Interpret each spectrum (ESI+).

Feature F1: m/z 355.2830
VS, > 50 %	355.2825 [C21H39O4+ precursor]
S, 15–50 %	263.2369 [C18H31O+]
M, 4–15 %	245.2266 [C18H29+] 264.2406 337.2747 [C21H37O3+]
W, ≤ 4 %	81.0701 [C6H9+] 95.0854 [C7H11+] 97.1000 109.1013 [C8H13+] 121.1005 [C9H13+] 123.1165 [C9H15+] 149.1327 [C11H17+] 161.1320 [C12H17+] 163.1470 165.1634 [C12H21+] 175.1478 [C13H19+] 246.2302 338.2784
Call: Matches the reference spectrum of MG 18:2: C21H38O4, ion [M+H]+. Retention 6.7 min.

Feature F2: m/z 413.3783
VS, > 50 %	413.3783 [C29H49O+ precursor]
S, 15–50 %	159.1174 [C12H15+] 395.3684 [C29H47+]
M, 4–15 %	81.0689 [C6H9+] 105.0682 117.0706 [C9H9+] 133.1025 145.1002 [C11H13+] 147.1169 [C11H15+] 151.0748 175.1474 [C13H19+] 202.1691 213.1656 241.1983 275.2697 396.3644 411.3116 411.3576
Call: Composition C29H49O+; not identified further. Confidence 0.98. Retention 7.8 min.

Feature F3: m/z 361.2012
VS, > 50 %	163.0759 [C10H11O2+]
S, 15–50 %	105.0347 343.1933
M, 4–15 %	129.0742 149.0573 150.0660 164.0796 165.0889 173.0567 203.1438 [C14H19O+] 207.0969 226.1077 244.2743 269.1149 273.1292 302.1472 333.1782 343.1611
Call: Composition C21H29O5+; not identified further. Confidence 0.98. Retention 4.4 min.

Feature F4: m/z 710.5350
VS, > 50 %	430.2962 [C26H40NO4+] 710.5345 [C44H72NO6+ precursor]
S, 15–50 %	309.2585 [C23H33+] 337.2532 [C24H33O+] 355.2643 [C24H35O2+] 365.1375 [C22H21O5+] 431.2993
M, 4–15 %	145.1021 [C11H13+] 149.1325 [C11H17+] 199.1492 227.1441 245.1518 310.2679 356.2679 366.1382 412.2837 [C26H38NO3+] 432.3008 707.5076
Call: Ion C44H72NO6+, likely [M+H]+ of C44H71NO6; structure open. Confidence 0.96. Retention 8.9 min.
Chance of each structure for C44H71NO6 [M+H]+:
17% CCCCCC=CCC=CCCCCCCCC(=O)OC1CCC2(C)C(CCC3C2CC(=O)C2(C)C(C(C)CCC(=O)NCC(=O)O)CCC32)C1 (in silico)
83% something else

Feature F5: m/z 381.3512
VS, > 50 %	381.3514 [C28H45+ precursor]
M, 4–15 %	81.0700 [C6H9+] 131.0855 [C10H11+] 133.1005 [C10H13+] 145.1005 [C11H13+] 147.1162 [C11H15+] 157.1008 [C12H13+] 159.1158 [C12H15+] 161.1320 [C12H17+] 173.1337
W, ≤ 4 %	93.0699 [C7H9+] 95.0855 [C7H11+] 97.1010 [C7H13+] 109.0996 187.1480 [C14H19+] 199.1512 241.2010 261.2589
Call: Composition C28H45+; not identified further. Class: Steroids and steroid derivatives. Confidence 0.97. Retention 8.1 min.

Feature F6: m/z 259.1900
VS, > 50 %	129.0546 [C6H9O3+] 185.1158
S, 15–50 %	101.0588 [C5H9O2+ (*C(=O)OCCCC)] 111.0444 [C6H7O2+]
M, 4–15 %	83.0464 130.0579 147.0658 157.1191 186.1195 203.1283 259.1917 [C14H27O4+ precursor]
W, ≤ 4 %	149.0723 241.1557
Call: Putatively dibutyladipate (C14H26O4, [M+H]+): C(CCC)OC(=O)CCCCC(=O)OCCCC. Retention 6.0 min.

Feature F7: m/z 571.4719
VS, > 50 %	271.2061 [C19H27O+]
S, 15–50 %	81.0700 [C6H9+] 253.1963 272.2116 569.4414
M, 4–15 %	101.0714 128.0619 149.0975 161.1290 213.1615 283.2638 [C18H35O2+] 284.2645 319.1915 [C19H27O4+] 337.1083 383.3304 [C27H43O+] 384.3397 553.4548 569.3085
Call: Composition C37H63O4+; not identified further. Confidence 0.91. Retention 8.8 min.

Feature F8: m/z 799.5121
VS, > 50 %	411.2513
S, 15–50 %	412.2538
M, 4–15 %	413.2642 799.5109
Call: Composition C48H72NaO8+; not identified further. Class: Steroids and steroid derivatives. Confidence 1.00. Retention 5.0 min.

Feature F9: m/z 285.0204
VS, > 50 %	156.0110 [C6H6NO2S+] 285.0207 [C10H10ClN4O2S+ precursor]
M, 4–15 %	92.0493 [C6H6N+] 108.0444 [C6H6NO+] 157.0137
Call: Composition C10H10ClN4O2S+; not identified further. Class: Benzene and substituted derivatives. Confidence 1.00. Retention 2.6 min.

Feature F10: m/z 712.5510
VS, > 50 %	414.3005 [C26H40NO3+]
S, 15–50 %	415.3043
M, 4–15 %	215.1808 229.1588 [C16H21O+] 321.2578 [C24H33+] 339.2688 [C24H35O+] 340.2692
W, ≤ 4 %	158.0808 201.1641 211.1477 416.3079
Call: Ion C44H74NO6+, likely [M+H]+ of C44H73NO6; structure open. Class: Steroids and steroid derivatives. Confidence 0.93. Retention 9.1 min.
Chance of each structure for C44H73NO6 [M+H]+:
58% CCCCCC=CCC=CCCCCCCCC(=O)OC1CCC2(C)C(CCC3C2CC(O)C2(C)C(C(C)CCC(=O)NCC(=O)O)CCC32)C1
42% something else

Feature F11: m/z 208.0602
VS, > 50 %	162.0553 [C9H8NO2+]
S, 15–50 %	190.0493 [C10H8NO3+] 208.0603 [C10H10NO4+ precursor]
M, 4–15 %	144.0453 [C9H6NO+] 163.0577
Call: Ion C10H10NO4+, likely [M+H]+ of C10H9NO4; structure open. Confidence 0.98. Retention 0.6 min.
Chance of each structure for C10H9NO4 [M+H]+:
8% 2-(6-hydroxy-2-oxo-1,3-dihydroindol-3-yl)acetic acid, O=C(O)CC1C(=O)Nc2cc(O)ccc21
7% 2-(7-hydroxy-2-oxo-1,3-dihydroindol-3-yl)acetic acid, O=C(O)CC1C(=O)Nc2c(O)cccc21
5% 2-(5-hydroxy-2-oxo-1,3-dihydroindol-3-yl)acetic acid, O=C(O)CC1C(=O)Nc2ccc(O)cc21 (in silico)
80% something else

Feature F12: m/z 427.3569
VS, > 50 %	165.0903 [C10H13O2+] 427.3578 [C29H47O2+ precursor]
M, 4–15 %	81.0698 [C6H9+] 83.0853 [C6H11+] 149.0959 [C10H13O+] 163.1132 166.0945 177.0902 [C11H13O2+] 191.1063 [C12H15O2+] 205.1217 [C13H17O2+] 206.1262 231.1344 345.2789 [C23H37O2+] 359.2961 409.3544 411.3604
W, ≤ 4 %	159.1145 203.1085
Call: Composition C29H47O2+; not identified further. Class: Prenol lipids. Confidence 0.99. Retention 7.4 min.
Chance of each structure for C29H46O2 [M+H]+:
43% CC(C)=CCCC(C)=CCCC(C)CCCC1(C)CCc2c(C)c(O)c(C)c(C)c2O1
5% C=CC(C(C)CCC=C(C)CCCC(C)C)C1(C)CCc2c(C)c(O)c(C)c(C)c2O1
3% CC(C)=CCCC(C)=CCCC(C)=CCCC(C)CCc1c(C)c(O)c(C)c(C)c1O
49% something else

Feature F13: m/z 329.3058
VS, > 50 %	265.2520 [C18H33O+] 311.2944 [C20H39O2+]
S, 15–50 %	83.0848 [C6H11+] 95.0840 97.1002 [C7H13+] 111.1157 135.1152 247.2432 248.2471 266.2558 312.2987
M, 4–15 %	93.0707 [C7H9+] 97.0648 [C6H9O+] 107.0848 [C8H11+] 121.1006 [C9H13+] 149.0583 163.1479 [C12H19+] 177.1638 [C13H21+]
Call: Composition C20H41O3+; not identified further. Another ion of the same compound would help confirm this. Confidence 0.93. Retention 7.6 min.

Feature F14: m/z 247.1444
VS, > 50 %	188.0715 [C11H10NO2+]
S, 15–50 %	144.0803 [C10H10N+] 146.0617
M, 4–15 %	89.0210 119.0709 130.0605 139.0505 [C6H7N2O2+] 139.1099 157.9565 175.1461 188.0450 193.0885 [C14H11N+•] 202.0357 202.0769 203.1618 210.0522 245.0244 247.1460 [C14H19N2O2+ precursor]
Call: Composition C14H19N2O2+; not identified further. Confidence 0.98. Retention 1.3 min.

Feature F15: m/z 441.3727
VS, > 50 %	423.3635 [C30H47O+] 441.3727 [C30H49O2+ precursor]
S, 15–50 %	135.1171 [C10H15+] 163.1477 [C12H19+] 203.1790 [C15H23+] 221.1900 [C15H25O+] 233.1894 [C16H25O+] 247.2048 [C17H27O+] 424.3661
M, 4–15 %	161.1324 [C12H17+] 175.1477 [C13H19+] 177.1630 [C13H21+] 189.1642 [C14H21+] 201.1629 [C15H21+] 215.1794 [C16H23+] 217.1942 [C16H25+] 219.1739 [C15H23O+] 229.1945 [C17H25+]
Call: C30H48O2, [M+H]+: Soyaspongenol C or an isomer (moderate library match). CC1(C)C=CC2(C)CCC3(C)C(=CCC4C5(C)CCC(O)C(C)(CO)C5CCC43C)C2C1. Compound class: Lipids and lipid-like molecules > Prenol lipids. Retention 6.5 min.

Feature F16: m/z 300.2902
VS, > 50 %	282.2786 [C18H36NO+]
S, 15–50 %	135.1007 283.2769
M, 4–15 %	84.0804 [C5H10N+] 109.1003 [C8H13+] 125.1039 133.1048 149.0656 163.0616 164.1343 177.1016 199.1609 217.2024 229.0761 239.2300 252.2696 266.2153 281.2325
Call: Composition C18H38NO2+; not identified further. Confidence 1.00. Retention 5.4 min.

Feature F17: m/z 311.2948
VS, > 50 %	247.2412 [C18H31+] 265.2531 [C18H33O+] 311.2951 [C20H39O2+ precursor]
S, 15–50 %	83.0851 [C6H11+] 95.0856 [C7H11+] 97.1011 [C7H13+] 111.1168 [C8H15+] 121.1008 [C9H13+] 135.1168 [C10H15+] 149.1326 [C11H17+] 266.2559
M, 4–15 %	81.0704 [C6H9+] 97.0649 [C6H9O+] 109.1009 [C8H13+] 125.1313 163.1477 [C12H19+] 248.2452 270.2779
Call: Composition C20H39O2+; not identified further. Class: Fatty Acyls. Possibly formed in the source. Confidence 1.00. Retention 7.5 min.

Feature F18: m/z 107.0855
VS, > 50 %	107.0857 [C8H11+ precursor]
M, 4–15 %	91.0533 [C7H7+] 92.0590
Call: Composition C8H11+; not identified further. Confidence 0.95. Retention 2.4 min.

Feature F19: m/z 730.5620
VS, > 50 %	355.2627 [C24H35O2+] 414.3017 [C26H40NO3+] 430.2952 [C26H40NO4+] 712.5527 [C44H74NO6+] 730.5645 [C44H76NO7+ precursor]
S, 15–50 %	145.1008 [C11H13+] 245.1556 309.2574 [C23H33+] 337.2491 356.2674 412.2816 [C23H40O6+•] 431.2990 713.5480 714.5583
M, 4–15 %	185.1324 [C14H17+] 199.1489 [C15H19+] 227.1449 310.2666 [C23H34+•]
Call: Ion C44H76NO7+, likely [M+H]+ of C44H75NO7; structure open. Class: Steroids and steroid derivatives. Confidence 0.92. Retention 8.1 min.
Chance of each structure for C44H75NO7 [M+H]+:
22% CCCCCCC(O)CCCCCCCCCCC(=O)OC1CCC2(C)C(CCC3C2CC(=O)C2(C)C(C(C)CCC(=O)NCC(=O)O)CCC32)C1 (in silico)
78% something else

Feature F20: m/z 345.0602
VS, > 50 %	345.0604 [C17H13O8+ precursor]
S, 15–50 %	330.0366 [C16H10O8+•]
M, 4–15 %	163.0754 329.0291 [C16H9O8+] 331.0388
W, ≤ 4 %	137.0226 [C7H5O3+] 164.0792 232.0377 244.0369 256.0371 257.0469 272.0329 273.0386 [C14H9O6+] 274.0420 301.0349 302.0413 [C15H10O7+•] 332.0403
Call: Ion C17H13O8+, likely [M+H]+ of C17H12O8; structure open. Confidence 0.96. Retention 4.1 min.
Chance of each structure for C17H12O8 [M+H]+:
48% 5,3',4'-Trihydroxy-3-methoxy-6,7-methylenedioxyflavone, COc1c(-c2ccc(O)c(O)c2)oc2cc3c(c(O)c2c1=O)OCO3
6% Wharangin, COc1c(-c2ccc(O)c(O)c2)oc2c3c(cc(O)c2c1=O)OCO3
46% something else

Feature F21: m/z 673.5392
VS, > 50 %	355.2635 [C24H35O2+] 357.2786 [C24H37O2+] 373.2730 [C24H37O3+]
S, 15–50 %	227.1320 281.2469 [C18H33O2+] 283.2604 309.2557 337.2542 356.2678 358.2803 374.2779 387.2459 637.5194 [C42H69O4+] 653.5023 655.5324 671.4883
M, 4–15 %	297.2429 [C18H33O3+] 369.2319
Call: Ion C42H73O6+, likely [M+H]+ of C42H72O6; structure open. Class: Steroids and steroid derivatives. Confidence 0.94. Retention 8.6 min.

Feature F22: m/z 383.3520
VS, > 50 %	109.1011 [C8H13+]
S, 15–50 %	127.1086 381.3051
M, 4–15 %	99.0787 110.1020 145.0469 169.1570 193.1292 233.1804 240.2346 252.2445 299.2054 321.3087 322.3437 338.3406 363.2836 365.3422 [C24H45O2+] 381.3619
Call: Composition C24H47O3+; not identified further. Confidence 0.99. Retention 7.8 min.

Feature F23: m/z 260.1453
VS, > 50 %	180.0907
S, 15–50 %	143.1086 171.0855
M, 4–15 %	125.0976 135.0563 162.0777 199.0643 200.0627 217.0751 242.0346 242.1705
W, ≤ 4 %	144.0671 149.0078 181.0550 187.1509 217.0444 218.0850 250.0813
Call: No annotation. Retention 1.0 min.

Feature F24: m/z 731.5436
VS, > 50 %	377.2669 [C21H38NaO4+]
S, 15–50 %	374.2592 378.2701
M, 4–15 %	374.7608 551.3979 551.9003
W, ≤ 4 %	337.2068 375.2628 379.2721
Call: Lipid MG 18:2 (C21H38O4, [2M+Na]+); chains and positions are not fixed. Another ion of the same compound would help confirm this. Confidence 0.91. Retention 6.7 min.

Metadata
Organism or sample type: Homo sapiens
Mass spectrometer: maXis
Preparation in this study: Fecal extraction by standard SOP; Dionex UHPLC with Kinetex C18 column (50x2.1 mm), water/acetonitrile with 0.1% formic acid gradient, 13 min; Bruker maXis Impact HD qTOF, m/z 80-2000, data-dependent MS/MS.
Sample metadata: material: feces
Dataset: Danone fermentation study
